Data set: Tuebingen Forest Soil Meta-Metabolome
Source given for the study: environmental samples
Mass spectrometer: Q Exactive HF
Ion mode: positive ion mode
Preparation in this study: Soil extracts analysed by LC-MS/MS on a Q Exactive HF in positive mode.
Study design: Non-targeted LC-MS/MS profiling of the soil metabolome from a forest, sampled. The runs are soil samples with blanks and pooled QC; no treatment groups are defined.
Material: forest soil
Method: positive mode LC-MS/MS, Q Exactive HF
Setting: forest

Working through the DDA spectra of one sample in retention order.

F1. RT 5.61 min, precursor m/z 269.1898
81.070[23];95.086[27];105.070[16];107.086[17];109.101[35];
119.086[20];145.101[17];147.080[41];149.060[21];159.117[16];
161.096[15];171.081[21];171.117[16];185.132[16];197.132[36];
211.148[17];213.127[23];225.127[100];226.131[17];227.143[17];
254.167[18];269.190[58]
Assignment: The ion is C19H25O+. Estimated probability 1.00.
Annotated peaks: m/z 269.190 C19H25O+ precursor; m/z 254.167 C18H22O+•; m/z 227.143 C16H19O+ (loss of C3H6); m/z 225.127 C16H17O+ (loss of C3H8); m/z 213.127 C15H17O+ (loss of C4H8); m/z 211.148 C16H19+ (loss of C3H6O); m/z 197.132 C15H17+ (loss of C4H8O); m/z 185.132 C14H17+ (loss of C5H8O); m/z 171.117 C13H15+ (loss of C6H10O); m/z 171.081 C12H11O+ (loss of C7H14); m/z 161.096 C11H13O+; m/z 147.080 C10H11O+; m/z 119.086 C9H11+; m/z 109.101 C8H13+; m/z 107.086 C8H11+; m/z 105.070 C8H9+; m/z 95.086 C7H11+; m/z 81.070 C6H9+

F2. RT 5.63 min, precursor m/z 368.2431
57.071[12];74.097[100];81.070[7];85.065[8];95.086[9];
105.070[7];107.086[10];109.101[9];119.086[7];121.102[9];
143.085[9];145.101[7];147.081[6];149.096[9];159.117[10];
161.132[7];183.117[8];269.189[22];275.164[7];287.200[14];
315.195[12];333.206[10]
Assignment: The ion is C20H34NO5+. Estimated probability 1.00.
Annotated peaks: m/z 333.206 C20H29O4+ (loss of H2O + NH3); m/z 315.195 C20H27O3+ (loss of 2 H2O + NH3); m/z 275.164 C17H23O3+ (loss of C3H11NO2); m/z 183.117 C14H15+; m/z 161.132 C12H17+; m/z 147.081 C10H11O+; m/z 143.085 C11H11+; m/z 119.086 C9H11+; m/z 109.101 C8H13+; m/z 107.086 C8H11+; m/z 105.070 C8H9+; m/z 95.086 C7H11+; m/z 85.065 C5H9O+; m/z 81.070 C6H9+; m/z 57.071 C4H9+

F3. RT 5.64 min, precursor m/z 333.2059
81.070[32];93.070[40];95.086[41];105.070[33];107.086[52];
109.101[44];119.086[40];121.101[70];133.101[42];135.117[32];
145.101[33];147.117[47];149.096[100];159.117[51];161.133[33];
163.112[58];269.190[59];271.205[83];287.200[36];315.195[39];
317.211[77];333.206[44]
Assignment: The ion is C20H29O4+. Estimated probability 1.00.
Annotated peaks: m/z 333.206 C20H29O4+ precursor; m/z 287.200 C19H27O2+ (loss of CH2O2); m/z 271.205 C19H27O+ (loss of CH2O3); m/z 269.190 C19H25O+ (loss of CH2O2 + H2O); m/z 163.112 C11H15O+; m/z 161.133 C12H17+; m/z 119.086 C9H11+; m/z 109.101 C8H13+; m/z 107.086 C8H11+; m/z 105.070 C8H9+; m/z 95.086 C7H11+; m/z 93.070 C7H9+; m/z 81.070 C6H9+

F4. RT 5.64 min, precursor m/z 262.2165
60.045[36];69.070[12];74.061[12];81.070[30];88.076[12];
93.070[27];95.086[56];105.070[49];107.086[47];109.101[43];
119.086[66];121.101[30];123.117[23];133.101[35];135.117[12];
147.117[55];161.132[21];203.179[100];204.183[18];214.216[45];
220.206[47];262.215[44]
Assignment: The ion is C17H28NO+. Estimated probability 0.99.
Annotated peaks: m/z 262.215 C17H28NO+ precursor; m/z 220.206 C15H26N+ (loss of C2H2O); m/z 203.179 C15H23+ (loss of C2H5NO); m/z 161.132 C12H17+; m/z 119.086 C9H11+; m/z 109.101 C8H13+; m/z 107.086 C8H11+; m/z 105.070 C8H9+; m/z 95.086 C7H11+; m/z 93.070 C7H9+; m/z 88.076 C4H10NO+; m/z 81.070 C6H9+; m/z 74.061 C3H8NO+; m/z 69.070 C5H9+; m/z 60.045 C2H6NO+

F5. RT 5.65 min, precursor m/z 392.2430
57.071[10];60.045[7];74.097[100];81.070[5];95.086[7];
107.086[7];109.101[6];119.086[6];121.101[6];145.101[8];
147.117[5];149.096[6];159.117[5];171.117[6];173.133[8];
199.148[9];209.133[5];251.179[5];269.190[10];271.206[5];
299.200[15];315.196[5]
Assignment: The ion is C22H34NO5+. Estimated probability 1.00.
Annotated peaks: m/z 315.196 C20H27O3+ (loss of C2H7NO2); m/z 299.200 C20H27O2+ (loss of C2H7NO3); m/z 271.206 C19H27O+; m/z 269.190 C19H25O+; m/z 251.179 C19H23+; m/z 209.133 C16H17+; m/z 199.148 C15H19+; m/z 171.117 C13H15+; m/z 119.086 C9H11+; m/z 109.101 C8H13+; m/z 107.086 C8H11+; m/z 95.086 C7H11+; m/z 81.070 C6H9+; m/z 74.097 C4H12N+; m/z 60.045 C2H6NO+; m/z 57.071 C4H9+

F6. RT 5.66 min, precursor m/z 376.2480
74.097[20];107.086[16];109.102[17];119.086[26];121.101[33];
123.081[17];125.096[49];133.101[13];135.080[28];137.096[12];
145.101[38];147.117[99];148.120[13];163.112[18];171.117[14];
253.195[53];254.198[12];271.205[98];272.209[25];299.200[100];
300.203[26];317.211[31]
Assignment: The ion is C22H34NO4+. Likely class: Prenol lipids. Estimated probability 1.00.
Annotated peaks: m/z 299.200 C20H27O2+ (loss of C2H7NO2); m/z 271.205 C19H27O+; m/z 253.195 C19H25+; m/z 171.117 C13H15+; m/z 163.112 C11H15O+; m/z 137.096 C9H13O+; m/z 135.080 C9H11O+; m/z 125.096 C8H13O+; m/z 123.081 C8H11O+; m/z 119.086 C9H11+; m/z 109.102 C8H13+; m/z 107.086 C8H11+

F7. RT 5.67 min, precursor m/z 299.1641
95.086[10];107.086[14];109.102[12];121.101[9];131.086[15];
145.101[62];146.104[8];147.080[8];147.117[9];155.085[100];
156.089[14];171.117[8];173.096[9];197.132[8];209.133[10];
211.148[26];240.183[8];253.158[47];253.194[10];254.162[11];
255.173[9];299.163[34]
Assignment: The ion is C19H23O3+. Estimated probability 1.00.
Annotated peaks: m/z 299.163 C19H23O3+ precursor; m/z 253.158 C18H21O+ (loss of CH2O2); m/z 211.148 C16H19+ (loss of C3H4O3); m/z 209.133 C16H17+ (loss of C3H6O3); m/z 197.132 C15H17+; m/z 173.096 C12H13O+; m/z 171.117 C13H15+; m/z 155.085 C12H11+; m/z 147.080 C10H11O+; m/z 109.102 C8H13+; m/z 107.086 C8H11+; m/z 95.086 C7H11+
Structure candidates for C19H22O3 [M+H]+, most likely first: CC(=O)c1ccc2c(c1)C1C(=O)OCC3(C)CCCC2(C)C13 (7%); CC(C)c1ccc2c(c1)C(=O)CC1C3(C)CCCC21OC3=O (4%); not listed (89%)

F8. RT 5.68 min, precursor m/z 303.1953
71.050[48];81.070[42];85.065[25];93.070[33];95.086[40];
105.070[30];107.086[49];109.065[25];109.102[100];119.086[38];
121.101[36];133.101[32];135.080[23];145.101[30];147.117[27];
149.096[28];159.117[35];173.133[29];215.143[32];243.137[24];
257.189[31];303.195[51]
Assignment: The ion is C19H27O3+. Estimated probability 1.00.
Annotated peaks: m/z 303.195 C19H27O3+ precursor; m/z 257.189 C18H25O+ (loss of CH2O2); m/z 243.137 C16H19O2+ (loss of C3H8O); m/z 215.143 C15H19O+ (loss of C4H8O2); m/z 135.080 C9H11O+; m/z 119.086 C9H11+; m/z 109.102 C8H13+; m/z 109.065 C7H9O+; m/z 107.086 C8H11+; m/z 105.070 C8H9+; m/z 95.086 C7H11+; m/z 93.070 C7H9+; m/z 85.065 C5H9O+; m/z 81.070 C6H9+; m/z 71.050 C4H7O+

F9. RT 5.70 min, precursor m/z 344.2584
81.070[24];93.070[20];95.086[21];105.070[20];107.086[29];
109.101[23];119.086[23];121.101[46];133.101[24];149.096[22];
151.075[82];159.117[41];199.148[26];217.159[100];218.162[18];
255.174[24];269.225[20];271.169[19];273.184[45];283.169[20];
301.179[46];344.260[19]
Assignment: The ion is C22H34NO2+. Estimated probability 0.91.
Annotated peaks: m/z 344.260 C22H34NO2+ precursor; m/z 273.184 C18H25O2+ (loss of C4H9N); m/z 271.169 C18H23O2+ (loss of C4H11N); m/z 255.174 C18H23O+ (loss of C4H11NO); m/z 217.159 C15H21O+; m/z 199.148 C15H19+; m/z 151.075 C9H11O2+; m/z 119.086 C9H11+; m/z 109.101 C8H13+; m/z 107.086 C8H11+; m/z 105.070 C8H9+; m/z 95.086 C7H11+; m/z 93.070 C7H9+; m/z 81.070 C6H9+

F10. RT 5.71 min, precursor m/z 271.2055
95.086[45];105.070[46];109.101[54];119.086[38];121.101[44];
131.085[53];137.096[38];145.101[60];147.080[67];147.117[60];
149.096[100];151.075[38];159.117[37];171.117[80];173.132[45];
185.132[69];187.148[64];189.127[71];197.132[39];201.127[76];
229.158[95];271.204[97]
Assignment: The ion is C19H27O+. Estimated probability 1.00.
Annotated peaks: m/z 271.204 C19H27O+ precursor; m/z 229.158 C16H21O+ (loss of C3H6); m/z 201.127 C14H17O+ (loss of C5H10); m/z 197.132 C15H17+ (loss of C4H10O); m/z 189.127 C13H17O+ (loss of C6H10); m/z 187.148 C14H19+ (loss of C5H8O); m/z 185.132 C14H17+ (loss of C5H10O); m/z 171.117 C13H15+; m/z 147.080 C10H11O+; m/z 137.096 C9H13O+; m/z 119.086 C9H11+; m/z 109.101 C8H13+; m/z 105.070 C8H9+; m/z 95.086 C7H11+

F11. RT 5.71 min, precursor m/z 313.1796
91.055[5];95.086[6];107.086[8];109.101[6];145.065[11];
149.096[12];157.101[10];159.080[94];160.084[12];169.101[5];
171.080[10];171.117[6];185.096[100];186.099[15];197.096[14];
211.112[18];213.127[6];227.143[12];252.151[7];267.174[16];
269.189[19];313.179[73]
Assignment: The ion is C20H25O3+. Likely class: Prenol lipids. Estimated probability 1.00.
Annotated peaks: m/z 313.179 C20H25O3+ precursor; m/z 267.174 C19H23O+ (loss of CH2O2); m/z 227.143 C16H19O+ (loss of C4H6O2); m/z 213.127 C15H17O+; m/z 211.112 C15H15O+; m/z 197.096 C14H13O+; m/z 185.096 C13H13O+; m/z 171.117 C13H15+; m/z 171.080 C12H11O+; m/z 169.101 C13H13+; m/z 159.080 C11H11O+; m/z 157.101 C12H13+; m/z 145.065 C10H9O+; m/z 109.101 C8H13+; m/z 107.086 C8H11+; m/z 95.086 C7H11+; m/z 91.055 C7H7+

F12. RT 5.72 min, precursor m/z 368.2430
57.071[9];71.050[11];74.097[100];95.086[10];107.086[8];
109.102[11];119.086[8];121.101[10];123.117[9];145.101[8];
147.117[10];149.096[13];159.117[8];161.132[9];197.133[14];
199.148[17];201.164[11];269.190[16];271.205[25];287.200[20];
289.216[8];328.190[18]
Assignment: The ion is C20H34NO5+. Estimated probability 1.00.
Annotated peaks: m/z 287.200 C19H27O2+ (loss of CH7NO3); m/z 269.190 C19H25O+ (loss of CH9NO4); m/z 201.164 C15H21+; m/z 199.148 C15H19+; m/z 197.133 C15H17+; m/z 161.132 C12H17+; m/z 119.086 C9H11+; m/z 109.102 C8H13+; m/z 107.086 C8H11+; m/z 95.086 C7H11+; m/z 71.050 C4H7O+; m/z 57.071 C4H9+

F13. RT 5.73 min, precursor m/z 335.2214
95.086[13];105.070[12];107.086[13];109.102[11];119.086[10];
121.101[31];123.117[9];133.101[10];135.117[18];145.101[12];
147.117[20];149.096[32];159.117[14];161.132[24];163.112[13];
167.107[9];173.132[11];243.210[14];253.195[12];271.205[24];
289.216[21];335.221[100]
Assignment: The ion is C20H31O4+. Estimated probability 1.00.
Annotated peaks: m/z 335.221 C20H31O4+ precursor; m/z 289.216 C19H29O2+ (loss of CH2O2); m/z 271.205 C19H27O+ (loss of CH2O2 + H2O); m/z 253.195 C19H25+ (loss of CH6O4); m/z 243.210 C18H27+ (loss of C2H4O4); m/z 167.107 C10H15O2+; m/z 163.112 C11H15O+; m/z 161.132 C12H17+; m/z 119.086 C9H11+; m/z 109.102 C8H13+; m/z 107.086 C8H11+; m/z 105.070 C8H9+; m/z 95.086 C7H11+

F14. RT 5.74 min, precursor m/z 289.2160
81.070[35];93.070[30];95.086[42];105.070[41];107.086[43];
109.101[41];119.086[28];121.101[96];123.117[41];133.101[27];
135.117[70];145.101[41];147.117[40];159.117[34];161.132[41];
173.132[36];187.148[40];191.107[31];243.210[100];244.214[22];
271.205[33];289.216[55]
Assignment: The ion is C19H29O2+. Likely class: Prenol lipids. Estimated probability 1.00. Possibly an in-source product of F13.
Annotated peaks: m/z 289.216 C19H29O2+ precursor; m/z 271.205 C19H27O+ (loss of H2O); m/z 243.210 C18H27+ (loss of CH2O2); m/z 191.107 C12H15O2+ (loss of C7H14); m/z 187.148 C14H19+; m/z 161.132 C12H17+; m/z 119.086 C9H11+; m/z 109.101 C8H13+; m/z 107.086 C8H11+; m/z 105.070 C8H9+; m/z 95.086 C7H11+; m/z 93.070 C7H9+; m/z 81.070 C6H9+

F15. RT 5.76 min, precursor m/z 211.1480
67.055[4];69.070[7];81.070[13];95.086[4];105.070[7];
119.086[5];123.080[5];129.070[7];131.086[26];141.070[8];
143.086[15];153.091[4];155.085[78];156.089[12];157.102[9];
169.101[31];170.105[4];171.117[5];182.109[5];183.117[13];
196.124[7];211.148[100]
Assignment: The ion is C16H19+. Estimated probability 0.99.
Annotated peaks: m/z 211.148 C16H19+ precursor; m/z 183.117 C14H15+ (loss of C2H4); m/z 171.117 C13H15+ (loss of C3H4); m/z 169.101 C13H13+ (loss of C3H6); m/z 157.102 C12H13+ (loss of C4H6); m/z 155.085 C12H11+ (loss of C4H8); m/z 143.086 C11H11+ (loss of C5H8); m/z 141.070 C11H9+ (loss of C5H10); m/z 129.070 C10H9+ (loss of C6H10); m/z 119.086 C9H11+ (loss of C7H8); m/z 105.070 C8H9+; m/z 95.086 C7H11+; m/z 81.070 C6H9+; m/z 69.070 C5H9+; m/z 67.055 C5H7+

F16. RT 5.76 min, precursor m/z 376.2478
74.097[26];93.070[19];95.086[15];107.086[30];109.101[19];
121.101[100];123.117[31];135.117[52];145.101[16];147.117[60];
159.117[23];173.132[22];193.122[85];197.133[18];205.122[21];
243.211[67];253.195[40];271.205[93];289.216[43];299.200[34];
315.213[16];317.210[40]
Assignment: Best ion formula, uncertain: C22H34NO4+. Estimated probability 0.65.
Annotated peaks: m/z 299.200 C20H27O2+ (loss of C2H7NO2); m/z 289.216 C19H29O2+ (loss of C3H5NO2); m/z 271.205 C19H27O+; m/z 253.195 C19H25+; m/z 243.211 C18H27+; m/z 205.122 C13H17O2+; m/z 197.133 C15H17+; m/z 193.122 C12H17O2+; m/z 109.101 C8H13+; m/z 107.086 C8H11+; m/z 95.086 C7H11+; m/z 93.070 C7H9+; m/z 74.097 C4H12N+

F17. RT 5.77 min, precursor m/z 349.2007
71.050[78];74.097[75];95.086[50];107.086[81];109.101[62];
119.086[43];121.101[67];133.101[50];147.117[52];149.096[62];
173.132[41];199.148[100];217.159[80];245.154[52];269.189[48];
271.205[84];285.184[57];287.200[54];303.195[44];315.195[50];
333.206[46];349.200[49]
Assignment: The ion is C20H29O5+. Estimated probability 1.00.
Annotated peaks: m/z 349.200 C20H29O5+ precursor; m/z 303.195 C19H27O3+ (loss of CH2O2); m/z 287.200 C19H27O2+ (loss of CH2O3); m/z 245.154 C16H21O2+; m/z 217.159 C15H21O+; m/z 199.148 C15H19+; m/z 119.086 C9H11+; m/z 109.101 C8H13+; m/z 107.086 C8H11+; m/z 95.086 C7H11+; m/z 71.050 C4H7O+

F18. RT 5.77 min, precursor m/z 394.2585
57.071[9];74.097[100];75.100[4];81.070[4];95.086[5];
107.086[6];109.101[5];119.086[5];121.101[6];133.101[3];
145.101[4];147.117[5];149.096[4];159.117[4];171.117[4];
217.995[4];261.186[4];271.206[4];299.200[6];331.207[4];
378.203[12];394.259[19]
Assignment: The ion is C22H36NO5+. Likely class: Prenol lipids. Estimated probability 1.00.
Annotated peaks: m/z 394.259 C22H36NO5+ precursor; m/z 261.186 C17H25O2+; m/z 119.086 C9H11+; m/z 109.101 C8H13+; m/z 107.086 C8H11+; m/z 95.086 C7H11+; m/z 81.070 C6H9+; m/z 74.097 C4H12N+; m/z 57.071 C4H9+

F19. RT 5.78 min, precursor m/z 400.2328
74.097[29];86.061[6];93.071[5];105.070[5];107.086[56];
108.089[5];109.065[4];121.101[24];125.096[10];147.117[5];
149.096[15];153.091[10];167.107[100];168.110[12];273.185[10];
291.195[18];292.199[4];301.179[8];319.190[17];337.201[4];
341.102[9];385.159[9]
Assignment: The ion is C20H34NO7+. Estimated probability 0.98.
Annotated peaks: m/z 337.201 C19H29O5+ (loss of CH5NO2); m/z 319.190 C19H27O4+ (loss of CH7NO3); m/z 301.179 C19H25O3+ (loss of CH9NO4); m/z 291.195 C18H27O3+; m/z 273.185 C18H25O2+; m/z 167.107 C10H15O2+; m/z 153.091 C9H13O2+; m/z 125.096 C8H13O+; m/z 109.065 C7H9O+; m/z 107.086 C8H11+; m/z 105.070 C8H9+; m/z 93.071 C7H9+

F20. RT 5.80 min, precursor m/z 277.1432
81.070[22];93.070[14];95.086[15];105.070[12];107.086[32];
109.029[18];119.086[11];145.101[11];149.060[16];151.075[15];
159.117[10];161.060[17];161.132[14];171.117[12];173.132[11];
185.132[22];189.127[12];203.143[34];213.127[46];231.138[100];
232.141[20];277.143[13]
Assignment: The ion is C16H21O4+. Estimated probability 0.99.
Annotated peaks: m/z 277.143 C16H21O4+ precursor; m/z 231.138 C15H19O2+ (loss of CH2O2); m/z 213.127 C15H17O+ (loss of CH2O2 + H2O); m/z 203.143 C14H19O+ (loss of C2H2O3); m/z 189.127 C13H17O+ (loss of C3H4O3); m/z 185.132 C14H17+ (loss of C2H4O4); m/z 171.117 C13H15+; m/z 161.132 C12H17+; m/z 161.060 C10H9O2+; m/z 151.075 C9H11O2+; m/z 149.060 C9H9O2+; m/z 119.086 C9H11+; m/z 109.029 C6H5O2+; m/z 107.086 C8H11+; m/z 105.070 C8H9+; m/z 95.086 C7H11+; m/z 93.070 C7H9+; m/z 81.070 C6H9+

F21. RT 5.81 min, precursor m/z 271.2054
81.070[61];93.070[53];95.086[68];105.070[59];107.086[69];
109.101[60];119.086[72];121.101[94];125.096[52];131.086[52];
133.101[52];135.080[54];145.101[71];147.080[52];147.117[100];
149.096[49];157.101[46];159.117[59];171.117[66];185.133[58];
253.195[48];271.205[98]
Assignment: The ion is C19H27O+. Estimated probability 1.00.
Annotated peaks: m/z 271.205 C19H27O+ precursor; m/z 253.195 C19H25+ (loss of H2O); m/z 185.133 C14H17+ (loss of C5H10O); m/z 171.117 C13H15+; m/z 157.101 C12H13+; m/z 147.080 C10H11O+; m/z 135.080 C9H11O+; m/z 125.096 C8H13O+; m/z 119.086 C9H11+; m/z 109.101 C8H13+; m/z 107.086 C8H11+; m/z 105.070 C8H9+; m/z 95.086 C7H11+; m/z 93.070 C7H9+; m/z 81.070 C6H9+

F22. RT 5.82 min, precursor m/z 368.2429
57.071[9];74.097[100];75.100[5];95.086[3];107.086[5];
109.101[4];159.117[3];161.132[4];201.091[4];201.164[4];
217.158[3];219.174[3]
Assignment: The ion is C20H34NO5+. Estimated probability 0.98.
Annotated peaks: m/z 201.164 C15H21+; m/z 109.101 C8H13+; m/z 107.086 C8H11+; m/z 57.071 C4H9+

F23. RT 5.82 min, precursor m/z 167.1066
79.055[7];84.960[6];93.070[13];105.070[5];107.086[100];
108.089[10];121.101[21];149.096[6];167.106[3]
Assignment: The ion is C10H15O2+. Estimated probability 1.00.
Annotated peaks: m/z 167.106 C10H15O2+ precursor; m/z 107.086 C8H11+ (loss of C2H4O2); m/z 105.070 C8H9+ (loss of C2H6O2); m/z 93.070 C7H9+ (loss of C3H6O2); m/z 79.055 C6H7+ (loss of C4H8O2)

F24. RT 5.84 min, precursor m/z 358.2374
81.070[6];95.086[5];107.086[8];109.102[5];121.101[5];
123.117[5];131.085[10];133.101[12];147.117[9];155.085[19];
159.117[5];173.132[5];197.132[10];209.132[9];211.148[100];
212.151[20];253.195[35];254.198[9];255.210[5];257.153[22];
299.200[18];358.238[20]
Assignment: The ion is C22H32NO3+. Likely class: Prenol lipids. Estimated probability 0.94.
Annotated peaks: m/z 358.238 C22H32NO3+ precursor; m/z 257.153 C17H21O2+; m/z 253.195 C19H25+; m/z 211.148 C16H19+; m/z 209.132 C16H17+; m/z 197.132 C15H17+; m/z 155.085 C12H11+; m/z 109.102 C8H13+; m/z 107.086 C8H11+; m/z 95.086 C7H11+; m/z 81.070 C6H9+

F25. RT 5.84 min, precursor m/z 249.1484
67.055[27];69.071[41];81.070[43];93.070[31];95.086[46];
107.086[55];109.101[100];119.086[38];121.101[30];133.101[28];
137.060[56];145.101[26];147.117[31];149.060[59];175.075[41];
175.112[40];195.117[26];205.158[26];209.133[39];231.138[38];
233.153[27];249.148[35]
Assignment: Likely formula C15H20O3 ([M+H]+, ion C15H21O3+). Estimated probability 1.00.
Annotated peaks: m/z 249.148 C15H21O3+ precursor; m/z 231.138 C15H19O2+ (loss of H2O); m/z 205.158 C14H21O+ (loss of CO2); m/z 195.117 C15H15+ (loss of 3 H2O); m/z 175.112 C12H15O+ (loss of C3H6O2); m/z 175.075 C11H11O2+ (loss of C4H10O); m/z 149.060 C9H9O2+; m/z 137.060 C8H9O2+; m/z 119.086 C9H11+; m/z 109.101 C8H13+; m/z 107.086 C8H11+; m/z 95.086 C7H11+; m/z 93.070 C7H9+; m/z 81.070 C6H9+; m/z 69.071 C5H9+; m/z 67.055 C5H7+
Structure candidates for C15H20O3 [M+H]+, most likely first: Atractylenolide III, C=C1CCCC2(C)CC3(O)OC(=O)C(C)=C3CC12 (30%); CC1=C2CC3C(C)(O)CCCC3(C)C=C2OC1=O (7%); not listed (63%)
